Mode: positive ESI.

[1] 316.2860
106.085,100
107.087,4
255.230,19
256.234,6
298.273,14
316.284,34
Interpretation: Ion formula C18H38NO3+; adduct and structure open. Observed at 1401 s.
Assigned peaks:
  106.085 C4H12NO2+
  255.230 C16H31O2+ (C2H7NO lost)
  298.273 C18H36NO2+ (H2O lost)
  316.284 precursor

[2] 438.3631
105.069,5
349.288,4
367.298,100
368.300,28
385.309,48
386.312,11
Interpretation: C26H48NO4+; most likely C26H44O4 as [M+NH4]+. No structure assigned. Observed at 1247 s.
Assigned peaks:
  105.069 C8H9+
  349.288 C26H37+ (H11NO4 lost)
  367.298 C26H39O+ (H9NO3 lost)
  385.309 C26H41O2+ (2 H2O + NH3 lost)
Ranked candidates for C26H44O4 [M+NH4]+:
  CCC(=O)CCC(C)C1CCC2C3C(O)CC4CC(O)CCC4(C)C3CC(O)C12C: 0.18
  CC(CCCC(C)(C)O)C1CCC2C(=CC=C3CC(O)C(O)C(O)C3)CCCC21C: 0.03
  something else: 0.79

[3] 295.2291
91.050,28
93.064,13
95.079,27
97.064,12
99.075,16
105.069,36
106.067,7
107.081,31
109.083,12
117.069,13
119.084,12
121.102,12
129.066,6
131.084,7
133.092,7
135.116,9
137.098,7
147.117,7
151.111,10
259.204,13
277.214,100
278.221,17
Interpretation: Ion formula C18H31O3+; adduct and structure open. Observed at 1420 s.
Assigned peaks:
  97.064 C6H9O+
  105.069 C8H9+
  117.069 C9H9+
  119.084 C9H11+
  131.084 C10H11+
  135.116 C10H15+
  147.117 C11H15+
  151.111 C10H15O+
  259.204 C18H27O+ (2 H2O lost)
  277.214 C18H29O2+ (H2O lost)

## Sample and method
Acquired on: micrOTOF-Q II
Preparation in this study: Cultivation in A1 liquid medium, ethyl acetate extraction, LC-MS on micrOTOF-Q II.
Run details: run type: medium control; method: micrOTOF-Q II; extract: ethyl acetate; material: bacterial culture extract; medium: A1 liquid medium
Study: Marine Bacteria from Sao / Brazil
